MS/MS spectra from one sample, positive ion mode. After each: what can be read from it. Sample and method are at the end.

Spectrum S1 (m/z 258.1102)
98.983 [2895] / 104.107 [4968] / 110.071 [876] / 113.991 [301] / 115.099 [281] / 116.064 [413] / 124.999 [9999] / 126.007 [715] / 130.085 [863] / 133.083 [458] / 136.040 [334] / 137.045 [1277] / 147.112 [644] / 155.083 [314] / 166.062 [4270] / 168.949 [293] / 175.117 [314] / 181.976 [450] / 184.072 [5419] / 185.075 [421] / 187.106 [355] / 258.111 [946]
Ion formula C8H21NO6P+; adduct and structure open. Class: Glycerophospholipids. (p = 1.00). tR 0.3 min.
Fragment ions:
98.983 H4O4P+
104.107 C5H14NO+
124.999 C2H6O4P+
130.085 C6H12NO2+
166.062 C5H13NO3P+ loss of C3H8O3
184.072 C5H15NO4P+ loss of C3H6O2
258.111 precursor

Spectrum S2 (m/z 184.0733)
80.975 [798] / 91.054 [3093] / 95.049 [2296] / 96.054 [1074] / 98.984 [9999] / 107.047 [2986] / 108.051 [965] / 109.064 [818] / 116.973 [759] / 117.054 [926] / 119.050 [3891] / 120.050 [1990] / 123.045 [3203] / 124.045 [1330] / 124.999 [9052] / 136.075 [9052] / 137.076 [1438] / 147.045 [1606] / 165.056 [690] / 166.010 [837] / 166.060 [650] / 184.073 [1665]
Ion formula C5H15NO4P+; adduct and structure open. (p = 0.99). tR 0.3 min.
Fragment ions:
80.975 H2O3P+
98.984 H4O4P+ loss of C5H11N
124.999 C2H6O4P+ loss of C3H9N
184.073 precursor

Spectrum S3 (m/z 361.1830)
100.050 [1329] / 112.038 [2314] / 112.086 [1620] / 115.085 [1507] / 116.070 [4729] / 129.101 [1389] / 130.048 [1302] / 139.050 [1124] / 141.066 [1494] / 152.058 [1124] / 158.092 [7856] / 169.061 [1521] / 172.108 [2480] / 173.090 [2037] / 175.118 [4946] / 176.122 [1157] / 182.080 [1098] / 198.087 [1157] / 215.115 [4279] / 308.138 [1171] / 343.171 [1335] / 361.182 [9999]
Likely formula C13H24N6O6 ([M+H]+, ion C13H25N6O6+). (p = 0.94). tR 0.3 min.
Fragment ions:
100.050 C3H6N3O+
112.038 C5H6NO2+
112.086 C5H10N3+
115.085 C5H11N2O+
116.070 C5H10NO2+
139.050 C6H7N2O2+
141.066 C6H9N2O2+
158.092 C6H12N3O2+
169.061 C7H9N2O3+
172.108 C7H14N3O2+
175.118 C6H15N4O2+
182.080 C9H12NO3+
198.087 C8H12N3O3+
343.171 C13H23N6O5+ loss of H2O
361.182 precursor

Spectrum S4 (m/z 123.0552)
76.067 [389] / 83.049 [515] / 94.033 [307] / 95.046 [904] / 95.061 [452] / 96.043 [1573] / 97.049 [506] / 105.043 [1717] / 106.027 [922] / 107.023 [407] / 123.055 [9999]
Likely formula C6H6N2O ([M+H]+, ion C6H7N2O+). (p = 0.89). tR 0.4 min.
Possible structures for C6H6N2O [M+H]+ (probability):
Nicotinamide, NC(=O)c1cccnc1 0.24
Picolinamide, NC(=O)c1ccccn1 0.09
6-methanimidoyl-1H-pyridin-2-one, N=Cc1cccc(=O)[nH]1 0.05
5-methanimidoyl-1H-pyridin-2-one, N=Cc1ccc(=O)[nH]c1 0.05
other 0.57
Fragment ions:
83.049 C5H7O+ loss of CN2
95.061 C5H7N2+ loss of CO
96.043 C5H6NO+ loss of HCN
105.043 C6H5N2+ loss of H2O
106.027 C6H4NO+ loss of NH3
107.023 C5H3N2O+ loss of CH4
123.055 precursor

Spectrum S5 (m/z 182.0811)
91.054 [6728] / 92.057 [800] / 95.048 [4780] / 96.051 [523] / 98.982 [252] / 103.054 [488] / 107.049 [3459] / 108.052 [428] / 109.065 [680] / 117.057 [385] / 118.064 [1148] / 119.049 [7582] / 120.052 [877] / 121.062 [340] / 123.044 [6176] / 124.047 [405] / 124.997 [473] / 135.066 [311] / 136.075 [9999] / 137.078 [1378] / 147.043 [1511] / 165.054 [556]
Neutral formula C9H11NO3 ([M+H]+); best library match Tyrosine, SMILES NC(Cc1ccc(O)cc1)C(=O)O. Compound class: Carboxylic acids and derivatives. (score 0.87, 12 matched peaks). tR 0.4 min.
Fragment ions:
91.054 C7H7+ benzyl/tropylium
95.048 C6H7O+ loss of C3H5NO2
103.054 C8H7+ loss of CH5NO3
107.049 C7H7O+ hydroxybenzyl
109.065 C7H9O+ loss of C2H3NO2
118.064 C8H8N+ loss of CH2O2 + H2O
119.049 C8H7O+ loss of CH5NO2
123.044 C7H7O2+ loss of C2H5NO
136.075 C8H10NO+ tyrosine immonium
147.043 C9H7O2+ loss of H2O + NH3
165.054 C9H9O3+ loss of NH3

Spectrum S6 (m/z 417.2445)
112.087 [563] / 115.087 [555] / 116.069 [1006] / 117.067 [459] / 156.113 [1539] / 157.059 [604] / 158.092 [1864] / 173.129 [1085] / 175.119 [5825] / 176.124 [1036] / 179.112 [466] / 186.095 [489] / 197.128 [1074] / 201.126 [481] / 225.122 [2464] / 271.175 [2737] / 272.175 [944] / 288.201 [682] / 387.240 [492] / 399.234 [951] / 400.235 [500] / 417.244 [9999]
Likely formula C17H32N6O6 ([M+H]+, ion C17H33N6O6+). Class: Polypeptides. (p = 0.92). tR 0.7 min.
Fragment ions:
112.087 C5H10N3+
115.087 C5H11N2O+
116.069 C5H10NO2+
156.113 C7H14N3O+
157.059 C6H9N2O3+
158.092 C6H12N3O2+
173.129 C8H17N2O2+
175.119 C6H15N4O2+
179.112 C5H15N4O3+
197.128 C10H17N2O2+
225.122 C11H17N2O3+
271.175 C12H23N4O3+
272.175 C16H22N3O+
288.201 C12H26N5O3+
399.234 C17H31N6O5+ loss of H2O
417.244 precursor

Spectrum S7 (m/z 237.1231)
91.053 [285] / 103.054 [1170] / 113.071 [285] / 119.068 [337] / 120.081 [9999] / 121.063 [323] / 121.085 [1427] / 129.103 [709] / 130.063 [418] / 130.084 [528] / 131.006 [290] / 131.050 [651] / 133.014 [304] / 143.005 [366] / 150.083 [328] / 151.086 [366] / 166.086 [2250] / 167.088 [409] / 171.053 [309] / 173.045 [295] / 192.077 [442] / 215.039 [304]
Likely formula C12H16N2O3 ([M+H]+, ion C12H17N2O3+). Class: Carboxylic acids and derivatives. (p = 0.92). tR 1.0 min.
Possible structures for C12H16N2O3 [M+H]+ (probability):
Ala-phe, CC(N)C(=O)NC(Cc1ccccc1)C(=O)O 0.30
beta-Ala-Phe, NCCC(=O)NC(Cc1ccccc1)C(=O)O 0.06
other 0.64
Fragment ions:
103.054 C8H7+
130.063 C9H8N+
130.084 C6H12NO2+
131.050 C9H7O+
166.086 C9H12NO2+ loss of C3H5NO

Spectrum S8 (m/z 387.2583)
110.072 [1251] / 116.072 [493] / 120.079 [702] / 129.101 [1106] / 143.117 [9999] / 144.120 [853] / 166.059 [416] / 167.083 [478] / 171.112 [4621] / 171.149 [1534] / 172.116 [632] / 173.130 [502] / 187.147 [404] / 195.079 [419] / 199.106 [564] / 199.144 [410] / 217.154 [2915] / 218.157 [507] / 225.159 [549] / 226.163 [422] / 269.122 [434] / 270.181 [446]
Likely formula C18H34N4O5 ([M+H]+, ion C18H35N4O5+). Class: Polypeptides. (p = 0.95). tR 2.7 min.
Possible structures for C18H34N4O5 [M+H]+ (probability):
CC(N)C(=O)NC(C(=O)NC(C(=O)NC(C(=O)O)C(C)C)C(C)C)C(C)C (in silico) 0.16
other 0.84
Fragment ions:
116.072 C5H10NO2+
143.117 C7H15N2O+
171.112 C8H15N2O2+
171.149 C9H19N2O+
173.130 C13H17+
187.147 C14H19+
195.079 C14H11O+
199.106 C9H15N2O3+
199.144 C10H19N2O2+
217.154 C10H21N2O3+
225.159 C12H21N2O2+
270.181 C13H24N3O3+

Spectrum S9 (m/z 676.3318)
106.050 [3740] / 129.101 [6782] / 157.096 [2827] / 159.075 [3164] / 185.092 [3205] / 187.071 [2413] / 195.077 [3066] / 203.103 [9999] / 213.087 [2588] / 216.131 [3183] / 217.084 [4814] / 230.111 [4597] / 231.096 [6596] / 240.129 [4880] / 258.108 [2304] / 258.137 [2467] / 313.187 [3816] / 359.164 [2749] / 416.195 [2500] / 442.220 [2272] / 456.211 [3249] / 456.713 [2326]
No confident match or formula. tR 3.1 min.

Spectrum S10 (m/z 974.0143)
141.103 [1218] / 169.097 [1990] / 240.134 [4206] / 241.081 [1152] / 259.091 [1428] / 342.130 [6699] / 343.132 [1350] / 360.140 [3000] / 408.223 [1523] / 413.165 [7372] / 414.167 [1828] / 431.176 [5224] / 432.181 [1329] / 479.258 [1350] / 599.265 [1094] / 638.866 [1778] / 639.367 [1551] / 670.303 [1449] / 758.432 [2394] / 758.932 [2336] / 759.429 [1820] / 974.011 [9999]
Unassigned. tR 3.2 min.

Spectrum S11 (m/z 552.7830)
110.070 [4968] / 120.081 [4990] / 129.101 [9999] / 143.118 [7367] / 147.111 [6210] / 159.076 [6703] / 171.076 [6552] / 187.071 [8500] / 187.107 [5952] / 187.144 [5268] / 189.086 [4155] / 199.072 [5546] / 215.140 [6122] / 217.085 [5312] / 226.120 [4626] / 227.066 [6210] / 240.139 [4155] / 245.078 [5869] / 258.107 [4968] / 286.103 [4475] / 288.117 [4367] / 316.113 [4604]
No annotation. tR 3.3 min.

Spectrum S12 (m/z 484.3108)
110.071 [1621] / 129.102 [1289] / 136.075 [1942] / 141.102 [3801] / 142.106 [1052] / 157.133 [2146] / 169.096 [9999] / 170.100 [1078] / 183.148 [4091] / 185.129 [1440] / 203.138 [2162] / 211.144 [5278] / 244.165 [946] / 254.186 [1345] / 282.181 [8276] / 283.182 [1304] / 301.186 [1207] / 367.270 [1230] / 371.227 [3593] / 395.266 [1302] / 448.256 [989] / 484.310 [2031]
Likely formula C23H41N5O6 ([M+H]+, ion C23H42N5O6+). Class: Polypeptides. (p = 0.96). tR 3.7 min.
Fragment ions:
110.071 C5H8N3+
136.075 C8H10NO+
141.102 C7H13N2O+
157.133 C8H17N2O+
169.096 C8H13N2O2+
183.148 C10H19N2O+
185.129 C9H17N2O2+
203.138 C9H19N2O3+
211.144 C11H19N2O2+
244.165 C11H22N3O3+
282.181 C14H24N3O3+
301.186 C13H25N4O4+
367.270 C19H35N4O3+
371.227 C17H31N4O5+
395.266 C20H35N4O4+ loss of C3H7NO2
484.310 precursor

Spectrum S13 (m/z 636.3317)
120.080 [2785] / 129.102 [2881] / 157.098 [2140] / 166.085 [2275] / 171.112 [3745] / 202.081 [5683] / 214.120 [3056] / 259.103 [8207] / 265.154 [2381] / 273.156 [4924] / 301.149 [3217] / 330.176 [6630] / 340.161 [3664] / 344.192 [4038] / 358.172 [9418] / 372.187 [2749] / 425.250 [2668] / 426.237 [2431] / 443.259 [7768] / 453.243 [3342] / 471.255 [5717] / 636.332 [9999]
Likely formula C29H45N7O9 ([M+H]+, ion C29H46N7O9+). Class: Polypeptides. (p = 0.92). tR 3.9 min.
Fragment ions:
157.098 C7H13N2O2+
171.112 C8H15N2O2+
636.332 precursor

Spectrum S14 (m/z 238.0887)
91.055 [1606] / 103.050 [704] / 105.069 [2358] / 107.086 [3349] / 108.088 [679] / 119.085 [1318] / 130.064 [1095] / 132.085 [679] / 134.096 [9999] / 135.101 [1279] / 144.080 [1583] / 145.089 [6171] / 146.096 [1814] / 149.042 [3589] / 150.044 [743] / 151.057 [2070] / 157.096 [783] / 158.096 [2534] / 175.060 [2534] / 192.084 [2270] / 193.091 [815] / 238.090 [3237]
Likely formula C12H15NO2S ([M+H]+, ion C12H16NO2S+). Class: Carboxylic acids and derivatives. (p = 0.96). tR 4.2 min.
Possible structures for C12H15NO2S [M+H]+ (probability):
2-(3,4-dimethylphenyl)-1,3-thiazolidine-4-carboxylic acid, Cc1ccc(C2NC(C(=O)O)CS2)cc1C 0.16
2-(3,5-dimethylphenyl)-1,3-thiazolidine-4-carboxylic acid, Cc1cc(C)cc(C2NC(C(=O)O)CS2)c1 0.16
other 0.68
Fragment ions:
91.055 C7H7+
105.069 C8H9+
107.086 C8H11+
119.085 C9H11+
130.064 C9H8N+
134.096 C9H12N+
144.080 C10H10N+ loss of C2H6O2S
146.096 C10H12N+ loss of C2H4O2S
149.042 C9H9S+ loss of C3H7NO2
151.057 C9H11S+ loss of C3H5NO2
158.096 C11H12N+ loss of CH4O2S
192.084 C11H14NS+ loss of CH2O2
238.090 precursor

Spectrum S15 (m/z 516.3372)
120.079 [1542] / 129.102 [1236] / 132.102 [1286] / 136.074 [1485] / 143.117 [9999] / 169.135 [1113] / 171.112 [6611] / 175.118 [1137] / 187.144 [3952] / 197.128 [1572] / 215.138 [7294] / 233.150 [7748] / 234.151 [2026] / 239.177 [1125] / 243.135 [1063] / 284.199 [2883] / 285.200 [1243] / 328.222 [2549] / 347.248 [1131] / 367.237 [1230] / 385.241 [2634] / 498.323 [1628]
Likely formula C24H45N5O7 ([M+H]+, ion C24H46N5O7+). Class: Carboxylic acids and derivatives. (p = 0.95). tR 4.8 min.
Fragment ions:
132.102 C6H14NO2+
136.074 C8H10NO+
143.117 C7H15N2O+
171.112 C8H15N2O2+
175.118 C6H15N4O2+
187.144 C9H19N2O2+
197.128 C10H17N2O2+
215.138 C10H19N2O3+
233.150 C10H21N2O4+
284.199 C14H26N3O3+
385.241 C18H33N4O5+
498.323 C24H44N5O6+ loss of H2O

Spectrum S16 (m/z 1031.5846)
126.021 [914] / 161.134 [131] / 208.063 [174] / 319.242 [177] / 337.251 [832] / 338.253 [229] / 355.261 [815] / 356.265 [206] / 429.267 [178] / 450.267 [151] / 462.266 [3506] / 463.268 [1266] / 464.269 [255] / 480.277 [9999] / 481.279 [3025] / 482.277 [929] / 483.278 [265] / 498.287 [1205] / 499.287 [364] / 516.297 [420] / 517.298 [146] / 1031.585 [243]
Ion formula C52H91N2O14S2+; adduct and structure open. Class: Steroids and steroid derivatives. (p = 1.00). tR 5.1 min.
Possible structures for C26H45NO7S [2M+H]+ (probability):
taurohyocholic acid, CC(CCC(=O)NCCS(=O)(=O)O)C1CCC2C3C(O)C(O)C4CC(O)CCC4(C)C3CCC12C 0.30
other 0.70
Fragment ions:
126.021 C2H8NO3S+
1031.585 precursor

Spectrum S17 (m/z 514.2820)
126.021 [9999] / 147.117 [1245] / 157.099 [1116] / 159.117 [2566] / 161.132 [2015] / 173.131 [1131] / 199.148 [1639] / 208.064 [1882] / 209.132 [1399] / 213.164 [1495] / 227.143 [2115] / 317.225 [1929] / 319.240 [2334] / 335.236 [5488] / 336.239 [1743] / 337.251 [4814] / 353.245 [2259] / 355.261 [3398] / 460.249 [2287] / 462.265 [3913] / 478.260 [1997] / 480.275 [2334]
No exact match. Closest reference: taurohyocholic acid, CC(CCC(=O)NCCS(=O)(=O)O)C1CCC2C3C(O)C(O)C4CC(O)CCC4(C)C3CCC12C ([M+H-H2O]+ 498.2884), shifted by +15.9949 (+O). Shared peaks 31, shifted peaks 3. Ion formula C26H44NO7S+. Probably an extra oxygen (hydroxylated or oxidized form); the site is not known. The link is tentative. tR 5.2 min.
Fragment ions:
126.021 C2H8NO3S+
147.117 C11H15+
157.099 C12H13+
159.117 C12H15+
161.132 C12H17+
173.131 C13H17+
199.148 C15H19+
208.064 C7H14NO4S+
209.132 C16H17+
227.143 C16H19O+
319.240 C24H31+
353.245 C24H33O2+
478.260 C26H40NO5S+ loss of 2 H2O

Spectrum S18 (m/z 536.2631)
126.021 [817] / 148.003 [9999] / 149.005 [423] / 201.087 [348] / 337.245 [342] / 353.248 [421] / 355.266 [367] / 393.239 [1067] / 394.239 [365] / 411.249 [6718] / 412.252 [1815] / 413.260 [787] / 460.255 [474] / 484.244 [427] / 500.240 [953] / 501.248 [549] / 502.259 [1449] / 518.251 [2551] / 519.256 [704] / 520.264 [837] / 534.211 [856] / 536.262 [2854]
Ion formula C26H43NNaO7S+; adduct and structure open. Class: Steroids and steroid derivatives. (p = 0.99). tR 5.3 min.
Fragment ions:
126.021 C2H8NO3S+
413.260 C24H38NaO4+
518.251 C26H41NNaO6S+ loss of H2O
536.262 precursor

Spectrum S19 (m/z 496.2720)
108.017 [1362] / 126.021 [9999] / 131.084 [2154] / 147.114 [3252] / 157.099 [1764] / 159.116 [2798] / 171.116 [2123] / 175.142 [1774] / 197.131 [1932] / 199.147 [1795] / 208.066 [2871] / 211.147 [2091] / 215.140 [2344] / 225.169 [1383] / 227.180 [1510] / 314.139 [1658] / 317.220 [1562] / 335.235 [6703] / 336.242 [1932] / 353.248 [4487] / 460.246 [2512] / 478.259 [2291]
Ion formula C26H42NO6S+; adduct and structure open. Class: Steroids and steroid derivatives. (p = 0.98). tR 5.3 min.
Fragment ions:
126.021 C2H8NO3S+
131.084 C10H11+
157.099 C12H13+
159.116 C12H15+
171.116 C13H15+
197.131 C15H17+
199.147 C15H19+
211.147 C16H19+
215.140 C15H19O+
314.139 C15H24NO4S+
335.235 C24H31O+
460.246 C26H38NO4S+ loss of 2 H2O
478.259 C26H40NO5S+ loss of H2O

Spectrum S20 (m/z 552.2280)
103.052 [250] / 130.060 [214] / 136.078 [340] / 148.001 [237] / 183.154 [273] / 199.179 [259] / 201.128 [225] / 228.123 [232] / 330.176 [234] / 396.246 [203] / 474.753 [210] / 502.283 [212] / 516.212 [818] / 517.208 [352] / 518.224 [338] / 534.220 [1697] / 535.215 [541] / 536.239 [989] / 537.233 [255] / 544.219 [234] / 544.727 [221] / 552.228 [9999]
Level 4: C28H29F3N7O2+. tR 5.3 min.
Fragment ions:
103.052 C8H7+
130.060 C4H8N3O2+
136.078 C5H11FNO2+
148.001 C5HF3NO+
183.154 C12H20F+
199.179 C11H23N2O+
516.212 C28H25F3N7+ loss of 2 H2O
517.208 C28H27F2N6O2+ loss of H2FN
534.220 C28H27F3N7O+ loss of H2O
552.228 precursor

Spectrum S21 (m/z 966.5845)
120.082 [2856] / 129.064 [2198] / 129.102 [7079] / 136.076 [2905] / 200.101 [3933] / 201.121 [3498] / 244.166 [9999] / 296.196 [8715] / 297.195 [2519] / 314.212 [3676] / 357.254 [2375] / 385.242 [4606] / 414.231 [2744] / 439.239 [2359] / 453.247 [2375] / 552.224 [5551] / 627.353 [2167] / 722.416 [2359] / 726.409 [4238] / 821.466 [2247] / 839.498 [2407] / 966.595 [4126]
Unknown. tR 5.7 min.

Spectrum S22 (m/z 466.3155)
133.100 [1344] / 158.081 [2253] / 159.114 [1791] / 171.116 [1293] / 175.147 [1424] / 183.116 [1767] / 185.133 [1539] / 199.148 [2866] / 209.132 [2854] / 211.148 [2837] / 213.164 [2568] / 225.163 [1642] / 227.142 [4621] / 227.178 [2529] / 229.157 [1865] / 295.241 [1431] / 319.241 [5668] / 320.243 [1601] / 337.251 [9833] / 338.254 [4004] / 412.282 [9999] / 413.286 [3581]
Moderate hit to glycocholic acid, CC(CCC(=O)NCC(=O)O)C1CCC2C3C(O)CC4CC(O)CCC4(C)C3CC(O)C12C; C26H43NO6 as [M+H]+. The formula is firmer than the structure. Could also be glycohyocholic acid (CC(CCC(=O)NCC(=O)O)C1CCC2C3C(O)C(O)C4CC(O)CCC4(C)C3CCC12C). Belongs to Steroids and steroid derivatives. tR 6.2 min.
Fragment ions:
133.100 C10H13+
158.081 C7H12NO3+
171.116 C13H15+
175.147 C13H19+
183.116 C14H15+
185.133 C14H17+
199.148 C15H19+
209.132 C16H17+
211.148 C16H19+
213.164 C16H21+
225.163 C17H21+
227.142 C16H19O+
227.178 C17H23+
229.157 C16H21O+
319.241 C24H31+
337.251 C24H33O+
412.282 C26H38NO3+ loss of 3 H2O

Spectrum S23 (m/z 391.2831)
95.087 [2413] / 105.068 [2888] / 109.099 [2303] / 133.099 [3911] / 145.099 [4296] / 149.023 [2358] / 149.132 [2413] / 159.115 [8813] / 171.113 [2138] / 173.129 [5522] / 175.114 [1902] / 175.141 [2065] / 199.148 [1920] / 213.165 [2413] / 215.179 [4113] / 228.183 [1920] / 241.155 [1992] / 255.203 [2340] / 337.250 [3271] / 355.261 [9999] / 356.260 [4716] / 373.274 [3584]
Ion formula C24H39O4+; adduct and structure open. Class: Steroids and steroid derivatives. (p = 1.00). tR 6.5 min.
Fragment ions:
95.087 C7H11+
133.099 C10H13+
149.023 C8H5O3+
149.132 C11H17+
159.115 C12H15+
199.148 C15H19+
213.165 C16H21+
215.179 C16H23+
337.250 C24H33O+ loss of 3 H2O
355.261 C24H35O2+ loss of 2 H2O
373.274 C24H37O3+ loss of H2O

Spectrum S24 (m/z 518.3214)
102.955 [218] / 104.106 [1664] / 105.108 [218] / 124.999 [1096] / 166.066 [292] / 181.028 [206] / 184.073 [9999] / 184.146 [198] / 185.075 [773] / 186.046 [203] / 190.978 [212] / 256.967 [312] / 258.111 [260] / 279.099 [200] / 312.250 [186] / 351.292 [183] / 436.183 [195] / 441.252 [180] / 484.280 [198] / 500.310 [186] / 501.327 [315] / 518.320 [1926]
lysophosphatidylcholine; LPC 18:3; C26H48NO7P; [M+H]+. Double-bond position and branching are not determined. tR 8.1 min.
Fragment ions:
104.106 C5H14NO+
124.999 C2H6O4P+
518.320 precursor

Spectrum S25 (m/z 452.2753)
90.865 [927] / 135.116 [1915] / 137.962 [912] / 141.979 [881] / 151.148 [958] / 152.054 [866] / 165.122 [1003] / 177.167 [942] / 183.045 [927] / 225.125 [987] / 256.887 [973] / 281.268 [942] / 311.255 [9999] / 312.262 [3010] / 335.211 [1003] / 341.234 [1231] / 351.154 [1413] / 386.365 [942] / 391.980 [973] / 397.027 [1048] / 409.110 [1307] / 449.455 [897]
lysophosphatidylethanolamine; LPE 16:1; C21H42NO7P; [M+H]+. tR 8.2 min.
Fragment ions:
135.116 C10H15+
151.148 C11H19+
183.045 C12H7O2+
311.255 C19H35O3+
351.154 C15H28O7P+

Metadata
Species: Mus musculus
Mass spectrometer: maXis
Preparation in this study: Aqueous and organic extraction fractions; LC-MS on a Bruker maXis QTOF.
Extract: aqueous
Title: Mouse dataset
Repository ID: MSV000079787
